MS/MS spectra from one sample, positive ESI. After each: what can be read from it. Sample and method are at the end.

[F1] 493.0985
317.0659(999)[C16H13O7+ (C6H8O6 lost)] 318.0695(291) 163.0381(270)[C9H7O3+] 302.0406(125) 147.0465(91) 295.0534(67) 268.0823(64) 453.2098(64) 287.0581(63) 177.0576(61)
Which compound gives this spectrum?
Composition C22H21O13+; not identified further. (p = 1.00). RT 4.0 min.
Structure candidates for C22H20O13 [M+H]+, most likely first: COc1cc(-c2oc3cc(O)cc(O)c3c(=O)c2OC2OC(C(=O)O)C(O)C(O)C2O)ccc1O 0.10; COc1c(OC2OC(C(=O)O)C(O)C(O)C2O)cc2oc(-c3ccc(O)c(O)c3)cc(=O)c2c1O 0.03; none of these 0.87

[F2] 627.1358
303.0503(999)[C15H11O7+] 624.0331(257) 304.0532(152) 177.0547(81)[C10H9O3+] 163.0393(80)[C9H7O3+] 317.0669(57)[C16H13O7+] 625.0327(37) 167.0342(36) 287.0536(35) 97.0284(31)
What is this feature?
Composition C30H27O15+; not identified further. (p = 0.98). RT 4.0 min.

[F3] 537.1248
289.0710(999)[C15H13O6+] 153.0181(497)[C7H5O4+] 290.0740(201) 163.0382(173)[C9H7O3+] 287.0537(140) 171.0286(65)[C7H7O5+] 177.0542(36) 137.0596(32) 179.0333(28) 318.2163(28)
Which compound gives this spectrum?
Composition C24H25O14+; not identified further. (p = 1.00). RT 4.0 min.

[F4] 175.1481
119.0846(999)[C9H11+ (C4H8 lost)] 133.1014(983)[C10H13+ (C3H6 lost)] 145.1013(908)[C11H13+ (C2H6 lost)] 105.0704(601)[C8H9+ (C5H10 lost)] 131.0861(377)[C10H11+ (C3H8 lost)] 91.0545(376)[C7H7+ (C6H12 lost)] 147.1168(265)[C11H15+ (C2H4 lost)] 175.1463(265)[precursor] 160.1258(240) 117.0703(217)[C9H9+ (C4H10 lost)]
What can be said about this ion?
Composition C13H19+; not identified further. (p = 0.99). RT 4.1 min.

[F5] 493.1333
177.0548(999)[C10H9O3+] 331.0811(434)[C17H15O7+ (C6H10O5 lost)] 145.0288(195)[C9H5O2+] 178.0569(111) 332.0855(93) 321.0969(56)[C16H17O7+ (C7H8O5 lost)] 147.0429(54) 163.0392(52)[C9H7O3+] 316.0604(46) 117.0325(32)
Identity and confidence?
Composition C23H25O12+; not identified further. (p = 1.00). RT 4.3 min.

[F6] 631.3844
405.3160(999)[C29H41O+] 187.1489(485)[C14H19+] 201.1638(468)[C15H21+] 407.3308(380)[C29H43O+] 199.1481(364)[C15H19+] 203.1447(286) 213.1640(281)[C16H21+] 406.3190(276) 423.3249(262)[C29H43O2+] 451.3209(253)[C30H43O3+ (C6H12O6 lost)]
Which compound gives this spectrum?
Composition C36H55O9+; not identified further. (p = 0.97). RT 4.4 min.

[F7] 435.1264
391.1367(999)[C18H24NaO8+ (CO2 lost)] 435.1258(861)[precursor] 349.1270(274) 392.1396(263) 186.0640(96) 237.0279(92) 271.0424(74)[C9H12NaO8+ (C10H12O2 lost)] 227.0513(72) 219.0166(56) 350.1318(54)
What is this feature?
Likely formula C19H24O10 ([M+Na]+, ion C19H24NaO10+). (p = 0.99). RT 4.5 min.
Structure candidates for C19H24O10 [M+Na]+, most likely first: C=CCc1ccc(OC2OC(COC(=O)CC(=O)O)C(O)C(O)C2O)c(OC)c1 0.34; none of these 0.66

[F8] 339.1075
177.0543(999)[C10H9O3+ (C6H10O5 lost)] 145.0283(616)[C9H5O2+ (C7H14O6 lost)] 117.0331(181)[C8H5O+] 149.0605(168)[C9H9O2+ (C7H10O6 lost)] 337.1042(136) 178.0595(109) 163.0382(107)[C9H7O3+ (C7H12O5 lost)] 150.0296(60) 146.0320(44) 309.1098(40)
Best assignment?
Composition C16H19O8+; not identified further. (p = 0.99). RT 4.5 min.

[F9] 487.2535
135.1164(999)[C10H15+] 203.1815(451) 221.1896(442)[C15H25O+] 147.1173(286)[C11H15+] 119.0849(274)[C9H11+] 107.0859(242)[C8H11+] 133.1000(188) 201.1656(185) 136.1212(164) 143.1054(151)
What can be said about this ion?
Composition C24H39O10+; not identified further. (p = 0.99). RT 4.6 min.

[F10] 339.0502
165.0187(999)[C8H5O4+ (C10H6O3 lost)] 179.0345(214) 137.0237(134)[C7H5O3+] 150.0303(131)[C8H6O3+•] 133.0284(119)[C8H5O2+] 147.0441(114) 166.0212(101) 177.0543(62) 151.0368(55) 178.0268(55)
What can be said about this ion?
Likely formula C18H10O7 ([M+H]+, ion C18H11O7+). (p = 0.98). RT 4.7 min.
Structure candidates for C18H10O7 [M+H]+, most likely first: edgeworthin, O=c1ccc2ccc(Oc3cc4cc(O)c(O)cc4oc3=O)cc2o1 0.45; none of these 0.55

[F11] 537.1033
165.0184(999)[C8H5O4+] 179.0335(412)[C9H7O4+] 339.0499(395)[C18H11O7+ (C9H10O5 lost)] 147.0437(300)[C9H7O2+] 139.0392(121)[C7H7O3+] 163.0398(111)[C9H7O3+] 340.0536(98) 166.0219(96) 133.0274(79) 180.0384(72)
Identity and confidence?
Likely formula C27H20O12 ([M+H]+, ion C27H21O12+). (p = 0.98). RT 4.7 min.
Structure candidates for C27H20O12 [M+H]+, most likely first: Sagecoumarin, O=C(C=Cc1ccc(Oc2cc3cc(O)c(O)cc3oc2=O)c(O)c1)OC(Cc1ccc(O)c(O)c1)C(=O)O 0.24; none of these 0.76

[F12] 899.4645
453.3368(999)[C30H45O3+] 407.3317(572)[C29H43O+] 249.0608(397)[C9H13O8+] 145.0492(397)[C6H9O4+] 454.3400(362) 231.0499(324)[C9H11O7+] 435.3260(304)[C30H43O2+] 127.0388(251)[C6H7O3+] 408.3335(175) 219.1747(175)[C15H23O+]
Best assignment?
Composition C45H71O18+; not identified further. (p = 0.99). RT 4.8 min.

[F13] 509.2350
289.0536(999)[C9H14NaO9+] 509.2354(606)[precursor] 287.0369(547)[C9H12NaO9+] 465.2449(178)[C23H38NaO8+ (CO2 lost)] 491.2275(154) 290.0565(127) 243.0465(108)[C8H12NaO7+] 245.0641(100)[C8H14NaO7+] 163.0381(55)[C9H7O3+] 288.0411(53)
Annotation?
Likely formula C24H38O10 ([M+Na]+, ion C24H38NaO10+). (p = 0.94). RT 5.1 min.

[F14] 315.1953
149.0594(999)[C9H9O2+ (C11H18O lost)] 105.0344(367)[C7H5O+] 163.0389(344)[C9H7O3+ (C11H20 lost)] 287.0545(229) 135.0446(122)[C8H7O2+ (C12H20O lost)] 145.0277(95)[C9H5O2+ (C11H22O lost)] 157.1009(80)[C12H13+ (C8H14O3 lost)] 171.1183(76) 201.1252(75) 150.0613(72)
Annotation?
Composition C20H27O3+; not identified further. (p = 0.99). RT 5.1 min.
Structure candidates for C20H26O3 [M+H]+, most likely first: Estradiol acetate, CC(=O)Oc1ccc2c(c1)CCC1C2CCC2(C)C(O)CCC12 0.25; Momilactone A, C=CC1(C)CCC2C(=CC3OC(=O)C4(C)C(=O)CCC2(C)C34)C1 0.07; none of these 0.68

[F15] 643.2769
458.1717(999)[C26H24N3O5+ (C9H15NO3 lost)] 611.2485(815)[C34H35N4O7+ (CH4O lost)] 204.0656(408)[C11H10NO3+] 612.2543(366) 325.1187(322)[C18H17N2O4+] 446.1705(246)[C25H24N3O5+ (C10H15NO3 lost)] 459.1735(235) 166.0862(234)[C9H12NO2+] 569.2426(215)[C34H35NO7+•] 287.1390(208)[C16H19N2O3+]
What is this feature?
Tentative: Ep-PxB-6 (C35H38N4O8, [M+H]+), C=CC1=C(C)C(=Cc2[nH]c(C3c4[nH]c(Cc5[nH]c(C=O)c(C)c5CCO)c(C)c4C(=O)C3C(=O)OC)c(CCC(=O)O)c2C)NC1=O, or a close isomer. RT 5.5 min.

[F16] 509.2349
509.2358(999)[precursor] 465.2463(779)[C23H38NaO8+ (CO2 lost)] 289.0516(259) 466.2478(147) 423.2341(142)[C21H36NaO7+ (C3H2O3 lost)] 261.1851(67)[C17H25O2+] 163.0373(63)[C7H8NaO3+] 245.0574(53)
What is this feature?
Likely formula C24H38O10 ([M+Na]+, ion C24H38NaO10+). (p = 0.92). RT 5.6 min.

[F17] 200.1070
109.0519(999)[C6H7NO+•] 200.1076(372)[precursor] 108.0445(205)[C6H6NO+ (C7H8 lost)] 106.0660(150)[C7H8N+ (C6H6O lost)] 185.0848(124) 107.0726(115)[C7H9N+•] 176.9813(71) 80.0491(45)[C5H6N+ (C8H8O lost)] 117.0673(43) 110.0434(41)
Annotation?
Likely formula C13H13NO ([M+H]+, ion C13H14NO+). (p = 0.99). RT 5.6 min.

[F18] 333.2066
149.0601(999)[C9H9O2+ (C11H20O2 lost)] 119.0851(384)[C9H11+] 133.1007(372)[C10H13+] 145.1004(275)[C11H13+ (C9H16O4 lost)] 105.0335(273)[C7H5O+] 171.1157(221) 161.0971(220)[C11H13O+ (C9H16O3 lost)] 157.1006(213)[C12H13+ (C8H16O4 lost)] 189.1256(209) 147.1178(208)[C11H15+ (C9H14O4 lost)]
What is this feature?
Composition C20H29O4+; not identified further. (p = 0.99). RT 5.7 min.

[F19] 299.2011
183.1171(999)[C14H15+ (C6H12O2 lost)] 197.1326(551)[C15H17+ (C5H10O2 lost)] 239.1794(499)[C18H23+ (C2H4O2 lost)] 240.2315(343) 169.1020(213)[C13H13+ (C7H14O2 lost)] 211.1487(202)[C16H19+ (C4H8O2 lost)] 195.1165(185)[C15H15+ (C5H12O2 lost)] 168.0927(174)[C13H12+•] 157.1004(167)[C12H13+ (C8H14O2 lost)] 182.1092(148)[C14H14+•]
What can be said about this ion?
Composition C20H27O2+; not identified further. (p = 0.99). RT 5.8 min.

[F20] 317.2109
149.0596(999)[C9H9O2+ (C11H20O lost)] 199.1454(298) 105.0338(287)[C7H5O+] 317.2121(232)[precursor] 143.0837(228) 183.1163(189)[C14H15+ (C6H14O3 lost)] 157.1012(182)[C12H13+ (C8H16O3 lost)] 150.0624(164) 171.1172(145)[C13H15+ (C7H14O3 lost)] 145.1004(145)[C11H13+ (C9H16O3 lost)]
Which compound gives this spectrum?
Composition C20H29O3+; not identified further. (p = 0.99). RT 5.8 min.

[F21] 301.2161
157.1011(999)[C12H13+ (C8H16O2 lost)] 213.1637(709)[C16H21+ (C4H8O2 lost)] 199.1478(373)[C15H19+ (C5H10O2 lost)] 143.0845(366) 171.1172(345)[C13H15+ (C7H14O2 lost)] 199.1104(243) 217.1217(239)[C14H17O2+ (C6H12 lost)] 119.0857(194)[C9H11+ (C11H18O2 lost)] 191.1062(185)[C12H15O2+ (C8H14 lost)] 245.1532(162)[C16H21O2+ (C4H8 lost)]
What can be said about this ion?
Composition C20H29O2+; not identified further. (p = 1.00). RT 5.9 min.

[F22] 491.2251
289.0529(999)[C9H14NaO9+] 491.2249(529)[precursor] 287.0367(433)[C9H12NaO9+] 245.0609(155) 290.0565(136) 243.0479(126)[C8H12NaO7+] 288.0427(93) 447.2380(65) 271.0432(50)[C9H12NaO8+] 227.0522(45)[C8H12NaO6+]
Annotation?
Likely formula C24H36O9 ([M+Na]+, ion C24H36NaO9+). (p = 0.93). RT 6.1 min.

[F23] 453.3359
201.1638(999)[C15H21+] 407.3309(527)[C29H43O+ (CH2O2 lost)] 219.1740(511)[C15H23O+] 189.1638(510)[C14H21+] 187.1481(425)[C14H19+] 159.1172(382)[C12H15+] 215.1806(303) 213.1648(272) 145.1010(258)[C11H13+] 121.1017(257)[C9H13+]
What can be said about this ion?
Composition C30H45O3+; not identified further. Class: Prenol lipids. (p = 1.00). RT 6.1 min.

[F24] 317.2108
147.0803(999)[C10H11O+ (C10H18O2 lost)] 159.0807(977)[C11H11O+ (C9H18O2 lost)] 197.1322(899)[C15H17+ (C5H12O3 lost)] 145.1006(832)[C11H13+ (C9H16O3 lost)] 157.1009(816)[C12H13+ (C8H16O3 lost)] 143.0850(738)[C11H11+ (C9H18O3 lost)] 119.0855(734)[C9H11+ (C11H18O3 lost)] 173.0959(732)[C12H13O+ (C8H16O2 lost)] 161.0965(681)[C11H13O+ (C9H16O2 lost)] 133.1015(680)[C10H13+ (C10H16O3 lost)]
Identity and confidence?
Composition C20H29O3+; not identified further. (p = 1.00). RT 6.3 min.

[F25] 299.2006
197.1319(999)[C15H17+ (C5H10O2 lost)] 155.0842(504) 197.0965(275)[C14H13O+ (C6H14O lost)] 143.0859(219)[C11H11+ (C9H16O2 lost)] 183.1169(197)[C14H15+ (C6H12O2 lost)] 157.1008(196)[C12H13+ (C8H14O2 lost)] 133.1015(178)[C10H13+ (C10H14O2 lost)] 169.0993(160) 211.1467(147) 198.1379(141)
Identity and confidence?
Composition C20H27O2+; not identified further. (p = 1.00). RT 6.4 min.
Structure candidates, most likely first: CC(C)c1ccc2c(c1)C(O)CC1C(C)(C(=O)O)CCCC21C as [M+H-H2O]+ 0.23; CC(C)c1ccc2c(c1)C=CC1C(C)(C(=O)O)CCCC21C as [M+H]+ 0.04; none of these 0.73

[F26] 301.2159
143.0851(999)[C11H11+ (C9H18O2 lost)] 199.1479(882)[C15H19+ (C5H10O2 lost)] 157.1015(805)[C12H13+ (C8H16O2 lost)] 245.1531(423)[C16H21O2+ (C4H8 lost)] 213.1647(333)[C16H21+ (C4H8O2 lost)] 185.1324(283)[C14H17+ (C6H12O2 lost)] 171.1163(268)[C13H15+ (C7H14O2 lost)] 185.0959(247)[C13H13O+ (C7H16O lost)] 199.1125(201)[C14H15O+ (C6H14O lost)] 241.1595(168)[C17H21O+ (C3H8O lost)]
Best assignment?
Composition C20H29O2+; not identified further. (p = 1.00). RT 6.4 min.

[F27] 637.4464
301.2161(999)[C20H29O2+] 241.1584(500)[C17H21O+] 245.1534(416)[C16H21O2+] 259.1689(314)[C17H23O2+] 302.2194(230) 203.1065(230)[C13H15O2+] 185.0960(210)[C13H13O+] 199.1480(182)[C15H19+] 242.1617(99) 143.0854(90)[C11H11+]
Best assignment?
Composition C40H61O6+; not identified further. (p = 1.00). RT 6.5 min.

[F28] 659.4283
341.2087(999)[C20H30NaO3+] 342.2119(230) 359.2191(176)[C20H32NaO4+] 323.1987(39) 360.2222(39) 357.1740(36) 301.2161(33) 343.2146(27) 338.1070(15) 337.1049(15)
Annotation?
Composition C40H60NaO6+; not identified further. (p = 0.98). RT 6.5 min.

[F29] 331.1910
215.1060(999)[C14H15O2+ (C6H12O2 lost)] 285.1854(907)[C19H25O2+ (CH2O2 lost)] 149.0596(691)[C9H9O2+ (C11H18O2 lost)] 267.1752(632)[C19H23O+ (CH2O2 + H2O lost)] 243.1407(464) 225.1268(399)[C16H17O+ (C4H10O3 lost)] 197.0980(378) 191.1073(246)[C12H15O2+ (C8H12O2 lost)] 173.0605(238)[C11H9O2+ (C9H18O2 lost)] 183.0801(199)[C13H11O+ (C7H16O3 lost)]
Best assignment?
C20H26O4, [M+H]+: carnosol or an isomer (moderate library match). CC(C)c1cc2c(c(O)c1O)C13CCCC(C)(C)C1CC2OC3=O. RT 6.6 min.

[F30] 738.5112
597.4879(999)[C39H65O4+ (C2H8NO4P lost)] 598.4934(482) 599.4989(208) 148.9961(115) 611.4351(78) 600.5084(76) 263.2335(68) 135.1139(62) 149.1330(61)[C11H17+] 735.4533(58)
Which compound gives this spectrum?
Likely formula C41H72NO8P ([M+H]+, ion C41H73NO8P+). (p = 0.97). RT 10.1 min.

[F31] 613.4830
613.4835(999)[precursor] 335.2578(399)[C21H35O3+] 595.4727(205)[C39H63O4+ (H2O lost)] 261.2213(192)[C18H29O+] 259.2047(132)[C18H27O+] 337.2730(131)[C21H37O3+] 147.1174(123)[C11H15+] 135.1174(121)[C10H15+] 133.1012(109)[C10H13+] 121.1016(106)[C9H13+]
Annotation?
Composition C39H65O5+; not identified further. Class: Glycerolipids. (p = 1.00). RT 10.2 min.

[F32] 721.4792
148.9967(999)[C2H7NaO4P+] 599.5032(681)[C37H68NaO4+ (C2H3O4P lost)] 575.5031(588) 597.4847(466)[C37H66NaO4+ (C2H5O4P lost)] 576.5084(349) 721.4802(316) 595.4693(302) 598.4859(184) 577.5147(176) 600.5043(173)
Which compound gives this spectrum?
[M+Na]+ of C39H71O8P: CCC=CCC=CCC=CCCCCCCCC(=O)OC(COC(=O)CCCCCCCCCCCCCCC)COP(=O)(O)OCC, or an isomer much like it. Class: Glycerophospholipids. (p = 0.92). RT 10.5 min.
Structure candidates for C39H71O8P [M+Na]+, most likely first: CCC=CCC=CCC=CCCCCCCCC(=O)OC(COC(=O)CCCCCCCCCCCCCCC)COP(=O)(O)OCC 0.32; CCCC=CCC=CCCCCCCCC(=O)OC(COC(=O)CCCCCCCC=CCCCCCCCC)COP(=O)(O)OCC 0.04; CCC=CCC=CCC=CCCCCCCCCCC(=O)OC(COC(=O)CCCCCCCCCCCCC)COP(=O)(O)OCC 0.03; none of these 0.61

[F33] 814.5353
814.5329(999)[precursor] 184.0731(174) 417.2466(49) 475.2842(45)[C27H42NO4P+•] 649.4172(34) 812.5689(31) 765.4959(30) 533.3286(29)[C30H48NO5P+•] 200.1214(26) 707.4504(26)
What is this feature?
Composition C45H78NNaO8P+; not identified further. Another ion of the same compound would help confirm this. (p = 0.90). RT 10.6 min.

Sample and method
Source given for the study: food metagenome
MS platform: maXis
Method: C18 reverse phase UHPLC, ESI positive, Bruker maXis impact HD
Material: Sage
Setting: solid material, frozen
Food category: food_source_plant
Extract: ethanol-water (19:1)
Dataset: GFOP - Food - Beverage - Data set 1
